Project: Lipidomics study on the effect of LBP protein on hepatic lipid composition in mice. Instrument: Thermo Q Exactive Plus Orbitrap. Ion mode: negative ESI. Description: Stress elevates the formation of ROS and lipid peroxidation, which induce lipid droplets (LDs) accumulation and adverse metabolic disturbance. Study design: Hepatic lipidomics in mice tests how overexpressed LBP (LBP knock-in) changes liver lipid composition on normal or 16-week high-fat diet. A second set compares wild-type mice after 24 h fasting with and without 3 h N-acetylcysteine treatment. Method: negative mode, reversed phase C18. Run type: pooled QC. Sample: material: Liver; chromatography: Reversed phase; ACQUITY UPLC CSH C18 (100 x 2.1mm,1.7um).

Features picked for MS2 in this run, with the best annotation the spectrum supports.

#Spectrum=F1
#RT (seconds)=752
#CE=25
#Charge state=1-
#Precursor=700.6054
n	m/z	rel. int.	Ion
1	332.2794	4
2	338.3417	6
3	339.3250	20	C22H43O2-
4	380.3506	6	C24H46NO2-
5	382.3680	5
6	394.3671	17	C25H48NO2-
7	406.3660	3
8	636.5910	3
9	654.6005	100	C40H80NO5-
Call: Ion formula C41H82NO7-; adduct and structure open. Likely class: Sphingolipids. Confidence 1.00.

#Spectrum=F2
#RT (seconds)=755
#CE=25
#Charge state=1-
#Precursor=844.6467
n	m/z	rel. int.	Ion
1	89.0227	30	C3H5O3-
2	101.0228	29	C4H5O3-
3	113.0228	10	C5H5O3-
4	119.0332	13	C4H7O4-
5	179.0542	9	C6H11O6-
6	339.3230	12
7	618.5804	50
8	636.5907	14	C40H78NO4-
9	757.5745	11
10	798.6408	100	C46H88NO9-
Call: Ion formula C47H90NO11-; adduct and structure open. Confidence 0.99.

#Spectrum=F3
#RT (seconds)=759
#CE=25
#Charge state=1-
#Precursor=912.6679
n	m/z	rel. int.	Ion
1	112.9837	12
2	126.9028	5
3	132.8228	3
4	214.9630	3
5	279.2308	100	C18H31O2-
6	365.3406	33	C24H45O2-
7	366.7816	3
8	852.6406	41	C49H91NO8P-
Call: Lipid: PC 18:2_24:1 (C50H94NO8P, [M+HCOO]-). Double-bond positions are not determined.

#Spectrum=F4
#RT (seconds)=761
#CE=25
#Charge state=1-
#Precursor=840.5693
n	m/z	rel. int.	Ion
1	283.2621	33	C18H35O2-
2	309.2776	100	C20H37O2-
3	480.3077	4
4	772.5822	43	C43H83NO8P-
Call: [M-H+HCOONa]- of PE 38:1, C43H84NO8P. This ion alone may not settle the call. Confidence 0.90.

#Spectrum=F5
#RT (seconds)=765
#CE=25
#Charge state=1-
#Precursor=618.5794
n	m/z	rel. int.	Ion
1	237.2204	14	C16H29O-
2	263.2361	13	C18H31O-
3	319.2983	10	C22H39O-
4	336.3249	11	C22H42NO-
5	337.3091	9	C22H41O2-
6	362.3402	47	C24H44NO-
7	378.3354	8	C24H44NO2-
8	586.5531	8	C39H72NO2-
9	588.5690	15	C39H74NO2-
10	618.5792	100	precursor
Call: Ion formula C40H76NO3-; adduct and structure open. Likely class: Sphingolipids. Confidence 1.00.

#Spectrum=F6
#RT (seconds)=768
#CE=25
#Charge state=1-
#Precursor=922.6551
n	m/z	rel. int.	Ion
1	112.9838	100	C2H2NaO4-
Call: Ion formula C50H93NNaO12-; adduct and structure open. This ion alone may not settle the call. Confidence 0.94.

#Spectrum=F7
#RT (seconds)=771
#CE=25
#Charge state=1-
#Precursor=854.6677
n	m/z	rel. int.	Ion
1	89.0226	32
2	101.0227	33	C4H5O3-
3	113.0228	17	C5H5O3-
4	119.0330	19
5	143.0332	5	C6H7O4-
6	179.0546	10	C6H11O6-
7	365.3387	10	C24H45O2-
8	390.3722	6	C26H48NO-
9	646.6108	97	C42H80NO3-
10	808.6622	100	C48H90NO8-
Call: Ion formula C49H92NO10-; adduct and structure open. Confidence 1.00.

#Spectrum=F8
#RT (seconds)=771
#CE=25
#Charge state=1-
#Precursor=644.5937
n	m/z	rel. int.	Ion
1	235.2047	9	C16H27O-
2	237.2204	7	C16H29O-
3	261.2203	9	C18H29O-
4	347.3291	7	C24H43O-
5	364.3560	7	C24H46NO-
6	388.3559	25	C26H46NO-
7	390.3714	32	C26H48NO-
8	612.5687	8	C41H74NO2-
9	614.5845	13	C41H76NO2-
10	644.5945	100	precursor
Call: Ion formula C42H78NO3-; adduct and structure open. Likely class: Sphingolipids. Confidence 1.00.

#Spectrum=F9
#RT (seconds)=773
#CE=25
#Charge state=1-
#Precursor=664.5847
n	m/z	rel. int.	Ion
1	235.2048	5	C16H27O-
2	261.2204	6	C18H29O-
3	321.3138	3
4	338.3402	5	C22H44NO-
5	339.3241	3
6	364.3561	17	C24H46NO-
7	380.3520	3
8	588.5686	6	C39H74NO2-
9	618.5795	100	C40H76NO3-
Call: Ion formula C41H78NO5-; adduct and structure open. Likely class: Fatty Acyls. Confidence 1.00.

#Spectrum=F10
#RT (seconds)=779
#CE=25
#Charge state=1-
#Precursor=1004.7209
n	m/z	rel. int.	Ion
1	89.0227	31
2	101.0227	33	C4H5O3-
3	113.0231	24	C5H5O3-
4	161.0434	12	C6H9O5-
5	179.0541	15	C6H11O6-
6	634.6099	21	C41H80NO3-
7	719.6606	10
8	778.6498	11	C47H88NO7-
9	796.6539	21	C51H88O6-•
10	958.7136	100	C53H100NO13-
Call: Ion formula C54H102NO15-; adduct and structure open. Likely class: Sphingolipids. Confidence 0.98.

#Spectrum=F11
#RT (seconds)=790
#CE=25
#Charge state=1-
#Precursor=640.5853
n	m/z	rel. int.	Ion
1	336.3245	9	C22H42NO-
2	562.5569	4
3	594.5793	100	C38H76NO3-
Call: Ion formula C39H78NO5-; adduct and structure open. Likely class: Sphingolipids. Confidence 1.00.

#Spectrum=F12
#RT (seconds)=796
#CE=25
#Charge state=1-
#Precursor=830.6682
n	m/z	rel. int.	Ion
1	89.0226	21
2	101.0228	22	C4H5O3-
3	113.0227	14	C5H5O3-
4	119.0332	14	C4H7O4-
5	168.0408	12	C8H8O4-•
6	279.2314	95	C18H31O2-
7	283.2636	38
8	622.6105	100	C40H80NO3-
9	770.5634	26
10	784.6643	73
Call: Ion formula C47H92NO10-; adduct and structure open. Likely class: Sphingolipids. Confidence 0.98.
